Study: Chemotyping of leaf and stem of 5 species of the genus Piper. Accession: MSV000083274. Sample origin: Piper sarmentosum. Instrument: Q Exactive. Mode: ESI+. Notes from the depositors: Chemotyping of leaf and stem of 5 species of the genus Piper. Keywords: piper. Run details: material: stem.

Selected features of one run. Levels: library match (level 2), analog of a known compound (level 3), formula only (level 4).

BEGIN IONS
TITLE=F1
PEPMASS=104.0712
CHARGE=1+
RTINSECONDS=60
104.0713 12 C4H10NO2+ precursor
87.0447 100 C4H7O2+ loss of NH3
86.0607 25 C4H8NO+ loss of H2O
69.0342 20 C4H5O+ loss of H2O + NH3
60.0816 30 C3H10N+ loss of CO2
58.0659 19
END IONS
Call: gamma-Aminobutyric acid, C4H9NO2, [M+H]+, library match (level 2). SMILES NCCCC(=O)O

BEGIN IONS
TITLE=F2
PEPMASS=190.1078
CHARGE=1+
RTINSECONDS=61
190.1076 100 C8H16NO4+ precursor
173.0810 2 C8H13O4+ loss of NH3
172.0101 2
143.9971 4
131.0342 12 C5H7O4+ loss of C3H9N
125.9866 3
100.0250 4
85.0291 14 C4H5O2+
84.9604 9
60.0816 32 C3H10N+
END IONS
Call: Ion formula C8H16NO4+; adduct and structure open. (p = 1.00)

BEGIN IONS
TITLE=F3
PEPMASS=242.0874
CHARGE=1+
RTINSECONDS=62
207.0502 13 C7H11O7+ loss of H2O + NH3
195.9571 5
189.0396 100 C7H9O6+ loss of 2 H2O + NH3
171.0291 9 C7H7O5+ loss of H9NO3
161.0446 39 C6H9O5+ loss of CH7NO3
157.0134 16 C6H5O5+ loss of CH11NO3
143.0341 19 C6H7O4+ loss of CH9NO4
129.0185 19 C5H5O4+
115.0394 19 C5H7O3+
89.0239 5 C3H5O3+
END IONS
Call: Ion C7H16NO8+, likely [M+NH4]+ of C7H12O8; structure open. (p = 1.00).
Structure candidates for C7H12O8 [M+NH4]+, most likely first: 7% 2,3,5-trihydroxy-4-methoxyhexanedioic acid, COC(C(O)C(=O)O)C(O)C(O)C(=O)O; 4% 3,4,5,6-tetrahydroxy-4-methoxyoxane-2-carboxylic acid, COC1(O)C(O)C(O)OC(C(=O)O)C1O; 4% 3,4,5,6-tetrahydroxy-3-methoxyoxane-2-carboxylic acid, COC1(O)C(C(=O)O)OC(O)C(O)C1O; 3% 2,3,4-trihydroxy-5-methoxyhexanedioic acid, COC(C(=O)O)C(O)C(O)C(O)C(=O)O (in silico); 82% not listed

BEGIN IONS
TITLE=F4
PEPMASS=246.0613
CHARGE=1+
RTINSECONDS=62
246.0610 14 C9H12NO7+ precursor
228.0507 10 C9H10NO6+ loss of H2O
174.0399 100 C6H8NO5+ loss of C3H4O2
170.0450 3
144.0294 5 C5H6NO4+
138.0551 6 C7H8NO2+
128.0345 10 C5H6NO3+
102.0554 4 C4H8NO2+
73.0292 10 C3H5O2+
55.0187 5 C3H3O+
END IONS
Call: Ion formula C9H12NO7+; adduct and structure open. (p = 0.99)

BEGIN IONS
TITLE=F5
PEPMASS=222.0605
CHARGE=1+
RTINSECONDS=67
222.0600 69 C7H12NO7+ precursor
204.0868 47
187.0241 36 C7H7O6+ loss of H2O + NH3
186.0764 6
169.0134 92 C7H5O5+ loss of 2 H2O + NH3
143.0341 100 C6H7O4+ loss of CH5NO3
141.0184 19 C6H5O4+ loss of CH7NO3
135.0685 6
113.0238 65 C5H5O3+
97.0290 22 C5H5O2+
END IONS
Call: Ion C7H12NO7+, likely [M+NH4]+ of C7H8O7; structure open. (p = 0.94)

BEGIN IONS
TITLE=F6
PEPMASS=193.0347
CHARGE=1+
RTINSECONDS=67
157.0133 33 C6H5O5+ loss of 2 H2O
147.0290 10 C5H7O5+ loss of CH2O2
139.0027 38
129.0185 100 C5H5O4+ loss of CH2O2 + H2O
111.0081 5 C5H3O3+ loss of CH6O4
68.9978 4 C3HO2+
END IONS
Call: Neutral formula C6H8O7 ([M+H]+); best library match Citric acid, SMILES O=C(O)CC(O)(CC(=O)O)C(=O)O.

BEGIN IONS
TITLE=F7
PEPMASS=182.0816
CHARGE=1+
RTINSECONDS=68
182.0814 9 C9H12NO3+ precursor
165.0548 65 C9H9O3+ loss of NH3
147.0442 18 C9H7O2+ loss of H2O + NH3
136.0759 100 C8H10NO+ loss of CH2O2
123.0444 27 C7H7O2+ loss of C2H5NO
119.0495 14 C8H7O+ loss of CH5NO2
91.0548 3 C7H7+ loss of C2H5NO3
END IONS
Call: [M+H]+, C9H11NO3, NC(Cc1ccc(O)cc1)C(=O)O, Tyrosine [level 2]

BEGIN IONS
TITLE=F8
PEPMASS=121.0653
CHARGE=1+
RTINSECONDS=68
121.0652 100 C8H9O+ precursor
105.0453 2
103.0548 21 C8H7+ loss of H2O
95.0497 8 C6H7O+ loss of C2H2
93.0705 32 C7H9+ loss of CO
91.0548 17 C7H7+ loss of CH2O
77.0392 1 C6H5+ loss of C2H4O
END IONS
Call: Ion formula C8H9O+; adduct and structure open. (p = 1.00)

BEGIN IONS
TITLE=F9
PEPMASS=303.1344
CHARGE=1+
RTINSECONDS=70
166.0501 100 C8H8NO3+
138.0916 46 C8H12NO+
121.0652 59 C8H9O+
END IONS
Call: Ion C16H19N2O4+, likely [M+H]+ of C16H18N2O4; structure open. (p = 0.92)

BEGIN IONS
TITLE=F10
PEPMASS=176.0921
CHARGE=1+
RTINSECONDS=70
176.0920 17 C7H14NO4+ precursor
134.0814 28 C5H12NO3+ loss of C2H2O
130.0865 100 C6H12NO2+ loss of CH2O2
130.0502 10 C5H8NO3+ loss of C2H6O
125.0029 6
117.0550 4
88.0763 27 C4H10NO+ loss of C3H4O3
71.0499 20 C4H7O+
70.0659 47 C4H8N+
END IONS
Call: Ion C7H14NO4+, likely [M+H]+ of C7H13NO4; structure open. (p = 0.99).
Structure candidates for C7H13NO4 [M+H]+, most likely first: 11% 5-acetamido-2-hydroxypentanoic acid, CC(=O)NCCCC(O)C(=O)O; 7% 2-acetamido-5-hydroxypentanoic acid, CC(=O)NC(CCCO)C(=O)O (in silico); 82% not listed

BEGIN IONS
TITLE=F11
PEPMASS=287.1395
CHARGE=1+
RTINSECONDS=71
150.0552 100 C8H8NO2+
138.0916 17 C8H12NO+
121.0652 23 C8H9O+
END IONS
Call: Ion C16H19N2O3+, likely [M+H]+ of C16H18N2O3; structure open. (p = 0.99)

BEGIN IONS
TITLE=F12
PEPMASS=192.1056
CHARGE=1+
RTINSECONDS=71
192.1054 41 C8H18NO2S+ precursor
146.0301 4
133.0320 100 C5H9O2S+ loss of C3H9N
128.0195 16
87.0269 3
60.0816 16 C3H10N+
END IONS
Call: Ion formula C8H18NO2S+; adduct and structure open. (p = 1.00).
Structure candidates for C8H18NO2S [M]+, most likely first: 30% [(1S)-1-carboxy-3-methylsulfanylpropyl]-trimethylazanium, CSCCC(C(=O)O)[N+](C)(C)C; 70% not listed

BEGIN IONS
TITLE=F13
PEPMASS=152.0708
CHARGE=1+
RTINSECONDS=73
152.0708 100 C8H10NO2+ precursor
135.0443 60 C8H7O2+ loss of NH3
134.0603 11 C8H8NO+ loss of H2O
109.0289 3 C6H5O2+ loss of C2H5N
107.0496 40 C7H7O+ loss of CH3NO
106.0657 9 C7H8N+ loss of CH2O2
79.0550 2 C6H7+ loss of C2H3NO2
END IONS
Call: Neutral formula C8H11NO3 ([M+H-H2O]+); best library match Norepinephrine, SMILES NCC(O)c1ccc(O)c(O)c1.

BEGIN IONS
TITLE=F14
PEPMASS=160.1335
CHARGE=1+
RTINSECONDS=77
160.1334 71 C8H18NO2+ precursor
131.9745 7
114.1281 100 C7H16N+ loss of CH2O2
113.9641 17
END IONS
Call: Ion formula C8H18NO2+; adduct and structure open. (p = 1.00)

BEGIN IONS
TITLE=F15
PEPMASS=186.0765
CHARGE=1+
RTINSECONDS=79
186.0764 74 C8H12NO4+ precursor
144.0658 100 C6H10NO3+ loss of C2H2O
140.0709 14 C7H10NO2+ loss of CH2O2
126.0554 28 C6H8NO2+ loss of C2H4O2
116.0711 30 C5H10NO2+ loss of C3H2O2
112.0761 18 C6H10NO+ loss of C2H2O3
98.0607 40 C5H8NO+ loss of C3H4O3
84.9604 22
81.0341 14 C5H5O+
56.0503 24 C3H6N+
END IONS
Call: Ion formula C8H12NO4+; adduct and structure open. (p = 0.99).
Structure candidates for C8H13NO5 [M+H-H2O]+, most likely first: 46% N2-Acetyl-aminoadipate, CC(=O)NC(CCCC(=O)O)C(=O)O; 54% not listed

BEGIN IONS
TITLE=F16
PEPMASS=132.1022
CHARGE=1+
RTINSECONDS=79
132.1021 5 C6H14NO2+ precursor
113.9640 6
98.0078 7
97.0101 3
89.0025 17
88.0049 5
86.0970 100 C5H12N+ loss of CH2O2
72.9378 6
72.0815 10 C4H10N+ loss of C2H4O2
END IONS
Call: Ion C6H14NO2+, likely [M+H]+ of C6H13NO2; structure open. Class: Carboxylic acids and derivatives. (p = 0.97).
Structure candidates for C6H13NO2 [M+H]+, most likely first: 13% Leucine, CC(C)CC(N)C(=O)O; 6% Isoleucine, CCC(C)C(N)C(=O)O; 4% Norleucine, CCCCC(N)C(=O)O; 77% not listed

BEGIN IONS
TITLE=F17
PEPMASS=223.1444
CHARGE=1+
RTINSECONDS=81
205.0431 4
180.0352 4
150.0551 13 C8H8NO2+ loss of C4H11N
74.0971 100 C4H12N+
END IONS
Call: Ion formula C12H19N2O2+; adduct and structure open. (p = 0.96)

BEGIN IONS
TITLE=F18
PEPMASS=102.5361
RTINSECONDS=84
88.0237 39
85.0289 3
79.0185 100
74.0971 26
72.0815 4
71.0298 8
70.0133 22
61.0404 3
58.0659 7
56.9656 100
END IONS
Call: No confident match or formula.

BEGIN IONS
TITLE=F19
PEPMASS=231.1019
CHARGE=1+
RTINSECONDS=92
231.1020 22 C14H15O3+ precursor
213.0911 19 C14H13O2+ loss of H2O
199.0757 17 C13H11O2+ loss of CH4O
185.0964 58 C13H13O+ loss of CH2O2
181.0650 30 C13H9O+ loss of CH6O2
155.0857 27 C12H11+ loss of C2H4O3
153.0701 32 C12H9+ loss of C2H6O3
129.0701 16 C10H9+
128.9511 21
115.0546 100 C9H7+
END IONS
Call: Kawain, C14H14O3, [M+H]+, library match (level 2). SMILES COC1=CC(=O)OC(C=Cc2ccccc2)C1

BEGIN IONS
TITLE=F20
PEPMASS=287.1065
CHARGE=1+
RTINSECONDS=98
287.1063 100 C12H19N2O4S+ precursor
270.0807 36 C12H16NO4S+ loss of NH3
253.0531 16
224.0742 9 C11H14NO2S+ loss of CH5NO2
207.0477 23 C11H11O2S+ loss of CH8N2O2
198.0586 31 C9H12NO2S+ loss of C3H7NO2
181.0321 16 C9H9O2S+
167.0341 9
166.0323 77 C8H8NOS+
165.0787 38 C9H11NO2+•
END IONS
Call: Ion formula C12H19N2O4S+; adduct and structure open. (p = 0.96)
